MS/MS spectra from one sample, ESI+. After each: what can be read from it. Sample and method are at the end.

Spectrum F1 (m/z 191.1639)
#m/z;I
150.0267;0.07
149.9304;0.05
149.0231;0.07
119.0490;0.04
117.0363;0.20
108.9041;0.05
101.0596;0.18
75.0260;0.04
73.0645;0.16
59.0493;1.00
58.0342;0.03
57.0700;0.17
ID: C10H23O3+; most likely C10H22O3 as [M+H]+. No structure assigned. Class: Organooxygen compounds. Estimated probability 0.97. Observed at 12.1 min.
Peak assignments: 57.0700 C4H9+; 59.0493 C3H7O+; 73.0645 C4H9O+; 101.0596 C5H9O2+
Structure candidates for C10H22O3 [M+H]+, most likely first: 1-(1-butoxypropan-2-yloxy)propan-2-ol, CCCCOCC(C)OCC(C)O: 0.17; 3-(3-butoxypropoxy)propan-1-ol, CCCCOCCCOCCCO (in silico): 0.03; other: 0.80

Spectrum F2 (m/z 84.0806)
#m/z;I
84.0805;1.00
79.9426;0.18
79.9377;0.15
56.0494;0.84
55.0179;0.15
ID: C5H10N+; most likely C5H9N as [M+H]+. No structure assigned. Estimated probability 0.91. Observed at 11.2 min.
Peak assignments: 56.0494 C3H6N+; 84.0805 C5H10N+ precursor
Structure candidates for C5H9N [M+H]+, most likely first: Pentanenitrile, CCCCC#N: 0.25; 2-Methylbutyronitrile, CCC(C)C#N: 0.07; 1-methyl-1-azaspiro[2.2]pentane, CN1CC12CC2: 0.04; other: 0.64

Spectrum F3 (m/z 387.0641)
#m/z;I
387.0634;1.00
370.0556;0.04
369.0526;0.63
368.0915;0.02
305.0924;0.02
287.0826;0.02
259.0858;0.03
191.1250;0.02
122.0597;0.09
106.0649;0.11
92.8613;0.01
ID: C18H15N2O6S+; most likely C18H14N2O6S as [M+H]+. No structure assigned. Class: Naphthalenes. Estimated probability 0.98. Observed at 11.4 min.
Peak assignments: 106.0649 C7H8N+; 122.0597 C7H8NO+; 259.0858 C17H11N2O+; 369.0526 C18H13N2O5S+; 387.0634 C18H15N2O6S+ precursor
Structure candidates for C18H14N2O6S [M+H]+, most likely first: Cc1ccc(N=Nc2c(O)c(C(=O)O)cc3ccccc23)c(S(=O)(=O)O)c1: 0.46; Cc1ccccc1N=Nc1c(O)c(C(=O)O)cc2cc(S(=O)(=O)O)ccc12 (in silico): 0.06; other: 0.48

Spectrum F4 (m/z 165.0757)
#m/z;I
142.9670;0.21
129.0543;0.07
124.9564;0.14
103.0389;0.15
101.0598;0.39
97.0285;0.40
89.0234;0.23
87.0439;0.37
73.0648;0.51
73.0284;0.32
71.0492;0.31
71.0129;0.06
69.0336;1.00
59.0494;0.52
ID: C6H13O5+; most likely C6H12O5 as [M+H]+. No structure assigned. Estimated probability 0.99. Observed at 11.6 min.
Peak assignments: 59.0494 C3H7O+; 69.0336 C4H5O+; 71.0129 C3H3O2+; 71.0492 C4H7O+; 73.0284 C3H5O2+; 73.0648 C4H9O+; 87.0439 C4H7O2+; 89.0234 C3H5O3+; 97.0285 C5H5O2+; 101.0598 C5H9O2+; 103.0389 C4H7O3+; 129.0543 C6H9O3+
Structure candidates for C6H12O5 [M+H]+, most likely first: 2-o-methylxylose, COC(C=O)C(O)C(O)CO: 0.04; 3,3,4-trihydroxy-2-methoxypentanal, COC(C=O)C(O)(O)C(C)O: 0.03; 3-O-Methyl-xylose, COC(C(O)C=O)C(O)CO: 0.03; COC(C(=O)O)C(O)C(C)O (in silico): 0.03; other: 0.87

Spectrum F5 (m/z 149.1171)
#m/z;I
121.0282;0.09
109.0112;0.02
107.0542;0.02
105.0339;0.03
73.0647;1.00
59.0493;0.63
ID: C7H17O3+; most likely C7H16O3 as [M+H]+. No structure assigned. Class: Organooxygen compounds. Estimated probability 0.98. Observed at 12.5 min.
Peak assignments: 59.0493 C3H7O+; 73.0647 C4H9O+
Structure candidates for C7H16O3 [M+H]+, most likely first: 1-(1-methoxypropan-2-yloxy)propan-2-ol, COCC(C)OCC(C)O: 0.21; 2-(2-methoxypropoxy)propan-1-ol, COC(C)COC(C)CO: 0.03; other: 0.76

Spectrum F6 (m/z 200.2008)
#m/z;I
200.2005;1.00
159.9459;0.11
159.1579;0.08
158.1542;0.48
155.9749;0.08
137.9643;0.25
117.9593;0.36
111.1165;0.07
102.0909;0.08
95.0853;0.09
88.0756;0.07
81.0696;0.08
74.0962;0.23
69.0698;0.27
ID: C12H26NO+; most likely C12H25NO as [M+H]+. No structure assigned. Class: Fatty Acyls. Estimated probability 0.95. Observed at 11.5 min.
Peak assignments: 69.0698 C5H9+; 74.0962 C4H12N+; 81.0696 C6H9+; 88.0756 C4H10NO+; 95.0853 C7H11+; 102.0909 C5H12NO+; 111.1165 C8H15+; 158.1542 C9H20NO+; 200.2005 C12H26NO+ precursor

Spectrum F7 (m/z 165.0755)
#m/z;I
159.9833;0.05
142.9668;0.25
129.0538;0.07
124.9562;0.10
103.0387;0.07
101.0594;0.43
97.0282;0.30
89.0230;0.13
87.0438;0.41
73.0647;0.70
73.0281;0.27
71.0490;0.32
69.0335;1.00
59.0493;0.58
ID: Composition C6H13O5+; not identified further. Estimated probability 1.00. Observed at 12.0 min.
Peak assignments: 59.0493 C3H7O+; 69.0335 C4H5O+; 71.0490 C4H7O+; 73.0281 C3H5O2+; 73.0647 C4H9O+; 87.0438 C4H7O2+; 89.0230 C3H5O3+; 97.0282 C5H5O2+; 101.0594 C5H9O2+; 103.0387 C4H7O3+; 129.0538 C6H9O3+

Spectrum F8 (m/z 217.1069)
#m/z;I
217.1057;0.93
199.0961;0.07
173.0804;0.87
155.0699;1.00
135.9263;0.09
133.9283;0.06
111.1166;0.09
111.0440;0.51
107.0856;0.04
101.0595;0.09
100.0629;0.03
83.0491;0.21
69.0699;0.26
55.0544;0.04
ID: Composition C10H17O5+; not identified further. Estimated probability 0.93. Observed at 11.1 min.
Peak assignments: 69.0699 C5H9+; 83.0491 C5H7O+; 101.0595 C5H9O2+; 111.0440 C6H7O2+; 111.1166 C8H15+; 155.0699 C8H11O3+; 173.0804 C8H13O4+; 199.0961 C10H15O4+; 217.1057 C10H17O5+ precursor

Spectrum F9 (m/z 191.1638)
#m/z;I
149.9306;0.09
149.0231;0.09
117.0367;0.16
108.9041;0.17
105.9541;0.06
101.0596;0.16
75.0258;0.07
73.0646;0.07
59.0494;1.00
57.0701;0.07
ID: C10H23O3+; most likely C10H22O3 as [M+H]+. No structure assigned. Class: Organooxygen compounds. Estimated probability 0.97. Observed at 12.6 min.
Peak assignments: 57.0701 C4H9+; 59.0494 C3H7O+; 73.0646 C4H9O+; 101.0596 C5H9O2+
Structure candidates for C10H22O3 [M+H]+, most likely first: 1-(1-butoxypropan-2-yloxy)propan-2-ol, CCCCOCC(C)OCC(C)O: 0.17; 3-(3-butoxypropoxy)propan-1-ol, CCCCOCCCOCCCO (in silico): 0.03; other: 0.80

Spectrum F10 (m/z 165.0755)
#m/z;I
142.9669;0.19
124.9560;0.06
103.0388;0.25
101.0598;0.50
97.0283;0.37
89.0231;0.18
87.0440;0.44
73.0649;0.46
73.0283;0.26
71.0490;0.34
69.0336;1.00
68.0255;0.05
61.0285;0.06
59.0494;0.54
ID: C6H13O5+; most likely C6H12O5 as [M+H]+. No structure assigned. Estimated probability 0.99. Observed at 11.8 min.
Peak assignments: 59.0494 C3H7O+; 61.0285 C2H5O2+; 69.0336 C4H5O+; 71.0490 C4H7O+; 73.0283 C3H5O2+; 73.0649 C4H9O+; 87.0440 C4H7O2+; 89.0231 C3H5O3+; 97.0283 C5H5O2+; 101.0598 C5H9O2+; 103.0388 C4H7O3+
Structure candidates for C6H12O5 [M+H]+, most likely first: 2-o-methylxylose, COC(C=O)C(O)C(O)CO: 0.04; 3,3,4-trihydroxy-2-methoxypentanal, COC(C=O)C(O)(O)C(C)O: 0.03; 3-O-Methyl-xylose, COC(C(O)C=O)C(O)CO: 0.03; COC(C(=O)O)C(O)C(C)O (in silico): 0.03; other: 0.87

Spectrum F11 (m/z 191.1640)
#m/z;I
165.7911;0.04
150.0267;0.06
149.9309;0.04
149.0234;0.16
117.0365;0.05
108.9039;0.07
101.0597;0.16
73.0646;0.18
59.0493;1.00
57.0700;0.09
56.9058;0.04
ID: C10H23O3+; most likely C10H22O3 as [M+H]+. No structure assigned. Class: Organooxygen compounds. Estimated probability 0.97. Observed at 11.3 min.
Peak assignments: 57.0700 C4H9+; 59.0493 C3H7O+; 73.0646 C4H9O+; 101.0597 C5H9O2+
Structure candidates for C10H22O3 [M+H]+, most likely first: 1-(1-butoxypropan-2-yloxy)propan-2-ol, CCCCOCC(C)OCC(C)O: 0.17; 3-(3-butoxypropoxy)propan-1-ol, CCCCOCCCOCCCO (in silico): 0.03; other: 0.80

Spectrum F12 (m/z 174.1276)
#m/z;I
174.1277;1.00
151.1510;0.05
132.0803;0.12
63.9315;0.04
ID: C12H16N+; most likely C12H15N as [M+H]+. No structure assigned. Estimated probability 0.90. Observed at 12.7 min.
Peak assignments: 132.0803 C9H10N+; 174.1277 C12H16N+ precursor

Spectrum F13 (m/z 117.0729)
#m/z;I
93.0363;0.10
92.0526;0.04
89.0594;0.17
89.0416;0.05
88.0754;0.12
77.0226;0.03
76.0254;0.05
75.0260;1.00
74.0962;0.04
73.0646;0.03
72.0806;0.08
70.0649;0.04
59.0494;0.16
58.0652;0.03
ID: Composition C6H13S+; not identified further. This ion alone may not settle the call. Estimated probability 0.91. Observed at 11.3 min.
Peak assignments: 75.0260 C3H7S+; 89.0416 C4H9S+

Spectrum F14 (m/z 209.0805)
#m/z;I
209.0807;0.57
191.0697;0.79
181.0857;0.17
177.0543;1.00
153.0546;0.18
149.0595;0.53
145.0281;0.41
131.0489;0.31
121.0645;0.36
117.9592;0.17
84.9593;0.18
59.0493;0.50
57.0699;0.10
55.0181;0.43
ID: Composition C11H13O4+; not identified further. Estimated probability 1.00. Observed at 11.2 min.
Peak assignments: 55.0181 C3H3O+; 57.0699 C4H9+; 59.0493 C3H7O+; 121.0645 C8H9O+; 131.0489 C9H7O+; 145.0281 C9H5O2+; 149.0595 C9H9O2+; 153.0546 C8H9O3+; 177.0543 C10H9O3+; 181.0857 C10H13O3+; 191.0697 C11H11O3+; 209.0807 C11H13O4+ precursor
Structure candidates for C11H12O4 [M+H]+, most likely first: Sinapaldehyde, COc1cc(C=CC=O)cc(OC)c1O: 0.19; Methyl ferulate, COC(=O)C=Cc1ccc(O)c(OC)c1: 0.06; other: 0.75

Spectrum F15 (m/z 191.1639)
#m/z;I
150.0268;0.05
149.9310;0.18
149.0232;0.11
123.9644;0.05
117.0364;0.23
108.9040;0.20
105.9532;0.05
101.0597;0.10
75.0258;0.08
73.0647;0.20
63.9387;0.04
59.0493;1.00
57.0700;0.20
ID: C10H23O3+; most likely C10H22O3 as [M+H]+. No structure assigned. Class: Organooxygen compounds. Estimated probability 0.97. Observed at 12.4 min.
Peak assignments: 57.0700 C4H9+; 59.0493 C3H7O+; 73.0647 C4H9O+; 101.0597 C5H9O2+
Structure candidates for C10H22O3 [M+H]+, most likely first: 1-(1-butoxypropan-2-yloxy)propan-2-ol, CCCCOCC(C)OCC(C)O: 0.17; 3-(3-butoxypropoxy)propan-1-ol, CCCCOCCCOCCCO (in silico): 0.03; other: 0.80

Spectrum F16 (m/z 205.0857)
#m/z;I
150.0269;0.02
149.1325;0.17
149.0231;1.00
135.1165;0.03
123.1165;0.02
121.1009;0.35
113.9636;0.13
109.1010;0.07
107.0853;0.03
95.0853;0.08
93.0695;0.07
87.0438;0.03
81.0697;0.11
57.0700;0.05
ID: Composition C12H13O3+; not identified further. Class: Benzene and substituted derivatives. Estimated probability 1.00. Observed at 11.3 min.
Peak assignments: 57.0700 C4H9+; 81.0697 C6H9+; 93.0695 C7H9+; 121.1009 C9H13+; 149.0231 C8H5O3+

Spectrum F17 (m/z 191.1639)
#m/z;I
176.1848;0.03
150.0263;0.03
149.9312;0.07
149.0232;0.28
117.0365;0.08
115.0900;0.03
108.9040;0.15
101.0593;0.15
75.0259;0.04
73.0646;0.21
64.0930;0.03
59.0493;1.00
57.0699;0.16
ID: C10H23O3+; most likely C10H22O3 as [M+H]+. No structure assigned. Class: Organooxygen compounds. Estimated probability 0.97. Observed at 11.9 min.
Peak assignments: 57.0699 C4H9+; 59.0493 C3H7O+; 73.0646 C4H9O+; 101.0593 C5H9O2+
Structure candidates for C10H22O3 [M+H]+, most likely first: 1-(1-butoxypropan-2-yloxy)propan-2-ol, CCCCOCC(C)OCC(C)O: 0.17; 3-(3-butoxypropoxy)propan-1-ol, CCCCOCCCOCCCO (in silico): 0.03; other: 0.80

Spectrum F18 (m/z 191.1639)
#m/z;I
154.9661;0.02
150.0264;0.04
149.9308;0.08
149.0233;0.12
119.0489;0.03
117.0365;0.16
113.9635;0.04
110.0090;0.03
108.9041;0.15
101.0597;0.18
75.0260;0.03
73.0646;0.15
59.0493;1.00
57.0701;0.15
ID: C10H23O3+; most likely C10H22O3 as [M+H]+. No structure assigned. Class: Organooxygen compounds. Estimated probability 0.97. Observed at 11.5 min.
Peak assignments: 57.0701 C4H9+; 59.0493 C3H7O+; 73.0646 C4H9O+; 101.0597 C5H9O2+
Structure candidates for C10H22O3 [M+H]+, most likely first: 1-(1-butoxypropan-2-yloxy)propan-2-ol, CCCCOCC(C)OCC(C)O: 0.17; 3-(3-butoxypropoxy)propan-1-ol, CCCCOCCCOCCCO (in silico): 0.03; other: 0.80

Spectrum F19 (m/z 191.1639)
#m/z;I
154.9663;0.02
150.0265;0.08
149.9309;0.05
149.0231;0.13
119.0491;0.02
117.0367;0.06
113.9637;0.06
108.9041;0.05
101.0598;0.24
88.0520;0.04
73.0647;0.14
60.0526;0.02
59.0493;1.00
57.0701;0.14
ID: C10H23O3+; most likely C10H22O3 as [M+H]+. No structure assigned. Class: Organooxygen compounds. Estimated probability 0.96. Observed at 11.2 min.
Peak assignments: 57.0701 C4H9+; 59.0493 C3H7O+; 73.0647 C4H9O+; 101.0598 C5H9O2+
Structure candidates for C10H22O3 [M+H]+, most likely first: 1-(1-butoxypropan-2-yloxy)propan-2-ol, CCCCOCC(C)OCC(C)O: 0.17; 3-(3-butoxypropoxy)propan-1-ol, CCCCOCCCOCCCO (in silico): 0.03; other: 0.80

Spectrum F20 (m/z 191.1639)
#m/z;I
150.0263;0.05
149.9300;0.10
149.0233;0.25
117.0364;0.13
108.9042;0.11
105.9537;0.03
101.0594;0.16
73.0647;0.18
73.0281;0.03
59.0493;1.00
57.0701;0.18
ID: C10H23O3+; most likely C10H22O3 as [M+H]+. No structure assigned. Class: Organooxygen compounds. Estimated probability 0.97. Observed at 11.7 min.
Peak assignments: 57.0701 C4H9+; 59.0493 C3H7O+; 73.0647 C4H9O+; 101.0594 C5H9O2+
Structure candidates for C10H22O3 [M+H]+, most likely first: 1-(1-butoxypropan-2-yloxy)propan-2-ol, CCCCOCC(C)OCC(C)O: 0.17; 3-(3-butoxypropoxy)propan-1-ol, CCCCOCCCOCCCO (in silico): 0.03; other: 0.80

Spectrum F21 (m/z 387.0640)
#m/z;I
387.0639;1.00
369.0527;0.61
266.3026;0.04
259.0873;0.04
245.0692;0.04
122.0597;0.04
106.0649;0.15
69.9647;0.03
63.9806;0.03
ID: C18H15N2O6S+; most likely C18H14N2O6S as [M+H]+. No structure assigned. Class: Naphthalenes. Estimated probability 0.97. Observed at 11.7 min.
Peak assignments: 106.0649 C7H8N+; 122.0597 C7H8NO+; 259.0873 C17H11N2O+; 369.0527 C18H13N2O5S+; 387.0639 C18H15N2O6S+ precursor
Structure candidates for C18H14N2O6S [M+H]+, most likely first: Cc1ccc(N=Nc2c(O)c(C(=O)O)cc3ccccc23)c(S(=O)(=O)O)c1: 0.46; Cc1ccccc1N=Nc1c(O)c(C(=O)O)cc2cc(S(=O)(=O)O)ccc12 (in silico): 0.06; other: 0.48

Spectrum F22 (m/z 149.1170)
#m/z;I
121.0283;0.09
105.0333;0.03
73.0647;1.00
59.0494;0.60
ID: C7H17O3+; most likely C7H16O3 as [M+H]+. No structure assigned. Class: Organooxygen compounds. Estimated probability 0.98. Observed at 12.3 min.
Peak assignments: 59.0494 C3H7O+; 73.0647 C4H9O+
Structure candidates for C7H16O3 [M+H]+, most likely first: 1-(1-methoxypropan-2-yloxy)propan-2-ol, COCC(C)OCC(C)O: 0.21; 2-(2-methoxypropoxy)propan-1-ol, COC(C)COC(C)CO: 0.03; other: 0.76

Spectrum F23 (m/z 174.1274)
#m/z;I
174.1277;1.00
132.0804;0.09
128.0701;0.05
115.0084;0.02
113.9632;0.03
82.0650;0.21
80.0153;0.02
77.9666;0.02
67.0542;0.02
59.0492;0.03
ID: Composition C12H16N+; not identified further. Estimated probability 0.99. Observed at 11.0 min.
Peak assignments: 67.0542 C5H7+; 82.0650 C5H8N+; 132.0804 C9H10N+; 174.1277 C12H16N+ precursor

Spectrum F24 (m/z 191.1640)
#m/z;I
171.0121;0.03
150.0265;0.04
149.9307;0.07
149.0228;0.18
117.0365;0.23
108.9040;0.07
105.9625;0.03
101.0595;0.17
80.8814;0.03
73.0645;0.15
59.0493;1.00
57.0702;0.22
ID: C10H23O3+; most likely C10H22O3 as [M+H]+. No structure assigned. Class: Organooxygen compounds. Estimated probability 0.97. Observed at 12.2 min.
Peak assignments: 57.0702 C4H9+; 59.0493 C3H7O+; 73.0645 C4H9O+; 101.0595 C5H9O2+
Structure candidates for C10H22O3 [M+H]+, most likely first: 1-(1-butoxypropan-2-yloxy)propan-2-ol, CCCCOCC(C)OCC(C)O: 0.17; 3-(3-butoxypropoxy)propan-1-ol, CCCCOCCCOCCCO (in silico): 0.03; other: 0.80

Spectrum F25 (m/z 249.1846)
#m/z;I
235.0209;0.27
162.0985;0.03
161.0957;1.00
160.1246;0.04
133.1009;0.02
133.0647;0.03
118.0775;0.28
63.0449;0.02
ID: Composition C16H25O2+; not identified further. Possibly formed in the source. Estimated probability 0.98. Observed at 11.4 min.
Peak assignments: 118.0775 C9H10+•; 161.0957 C11H13O+

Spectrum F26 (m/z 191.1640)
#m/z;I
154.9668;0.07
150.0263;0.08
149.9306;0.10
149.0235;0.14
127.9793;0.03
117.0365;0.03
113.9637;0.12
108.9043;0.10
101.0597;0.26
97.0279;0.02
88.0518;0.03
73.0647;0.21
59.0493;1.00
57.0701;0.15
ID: C10H23O3+; most likely C10H22O3 as [M+H]+. No structure assigned. Class: Organooxygen compounds. Estimated probability 0.95. Observed at 11.0 min.
Peak assignments: 57.0701 C4H9+; 59.0493 C3H7O+; 73.0647 C4H9O+; 101.0597 C5H9O2+
Structure candidates for C10H22O3 [M+H]+, most likely first: 1-(1-butoxypropan-2-yloxy)propan-2-ol, CCCCOCC(C)OCC(C)O: 0.17; 3-(3-butoxypropoxy)propan-1-ol, CCCCOCCCOCCCO (in silico): 0.03; other: 0.80

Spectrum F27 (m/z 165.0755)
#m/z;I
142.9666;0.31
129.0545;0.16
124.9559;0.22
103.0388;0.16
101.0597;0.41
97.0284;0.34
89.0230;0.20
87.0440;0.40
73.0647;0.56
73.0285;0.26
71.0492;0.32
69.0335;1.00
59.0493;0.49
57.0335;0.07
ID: C6H13O5+; most likely C6H12O5 as [M+H]+. No structure assigned. Estimated probability 0.99. Observed at 11.4 min.
Peak assignments: 57.0335 C3H5O+; 59.0493 C3H7O+; 69.0335 C4H5O+; 71.0492 C4H7O+; 73.0285 C3H5O2+; 73.0647 C4H9O+; 87.0440 C4H7O2+; 89.0230 C3H5O3+; 97.0284 C5H5O2+; 101.0597 C5H9O2+; 103.0388 C4H7O3+; 129.0545 C6H9O3+
Structure candidates for C6H12O5 [M+H]+, most likely first: 2-o-methylxylose, COC(C=O)C(O)C(O)CO: 0.04; 3,3,4-trihydroxy-2-methoxypentanal, COC(C=O)C(O)(O)C(C)O: 0.03; 3-O-Methyl-xylose, COC(C(O)C=O)C(O)CO: 0.03; COC(C(=O)O)C(O)C(C)O (in silico): 0.03; other: 0.87

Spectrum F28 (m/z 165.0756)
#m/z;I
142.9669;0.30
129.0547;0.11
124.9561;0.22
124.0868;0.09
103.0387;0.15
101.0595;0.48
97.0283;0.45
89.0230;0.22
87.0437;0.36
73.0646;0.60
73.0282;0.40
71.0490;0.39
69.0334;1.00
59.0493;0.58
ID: C6H13O5+; most likely C6H12O5 as [M+H]+. No structure assigned. Estimated probability 0.99. Observed at 11.3 min.
Peak assignments: 59.0493 C3H7O+; 69.0334 C4H5O+; 71.0490 C4H7O+; 73.0282 C3H5O2+; 73.0646 C4H9O+; 87.0437 C4H7O2+; 89.0230 C3H5O3+; 97.0283 C5H5O2+; 101.0595 C5H9O2+; 103.0387 C4H7O3+; 129.0547 C6H9O3+
Structure candidates for C6H12O5 [M+H]+, most likely first: 2-o-methylxylose, COC(C=O)C(O)C(O)CO: 0.04; 3,3,4-trihydroxy-2-methoxypentanal, COC(C=O)C(O)(O)C(C)O: 0.03; 3-O-Methyl-xylose, COC(C(O)C=O)C(O)CO: 0.03; COC(C(=O)O)C(O)C(C)O (in silico): 0.03; other: 0.87

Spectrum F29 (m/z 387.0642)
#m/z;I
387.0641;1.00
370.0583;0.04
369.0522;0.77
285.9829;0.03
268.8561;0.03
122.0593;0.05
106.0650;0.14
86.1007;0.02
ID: C18H15N2O6S+; most likely C18H14N2O6S as [M+H]+. No structure assigned. Class: Naphthalenes. Estimated probability 0.98. Observed at 11.0 min.
Peak assignments: 106.0650 C7H8N+; 122.0593 C7H8NO+; 369.0522 C18H13N2O5S+; 387.0641 C18H15N2O6S+ precursor
Structure candidates for C18H14N2O6S [M+H]+, most likely first: Cc1ccc(N=Nc2c(O)c(C(=O)O)cc3ccccc23)c(S(=O)(=O)O)c1: 0.46; Cc1ccccc1N=Nc1c(O)c(C(=O)O)cc2cc(S(=O)(=O)O)ccc12 (in silico): 0.06; other: 0.48

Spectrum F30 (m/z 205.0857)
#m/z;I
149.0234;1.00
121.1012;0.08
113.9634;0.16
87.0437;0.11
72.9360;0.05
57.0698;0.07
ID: Composition C12H13O3+; not identified further. Estimated probability 1.00. Observed at 11.6 min.
Peak assignments: 57.0698 C4H9+; 87.0437 C4H7O2+; 121.1012 C9H13+; 149.0234 C8H5O3+

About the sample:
The study covers: Aspergillaceae sp., Meruliaceae sp.
Instrument: Q Exactive Plus
Preparation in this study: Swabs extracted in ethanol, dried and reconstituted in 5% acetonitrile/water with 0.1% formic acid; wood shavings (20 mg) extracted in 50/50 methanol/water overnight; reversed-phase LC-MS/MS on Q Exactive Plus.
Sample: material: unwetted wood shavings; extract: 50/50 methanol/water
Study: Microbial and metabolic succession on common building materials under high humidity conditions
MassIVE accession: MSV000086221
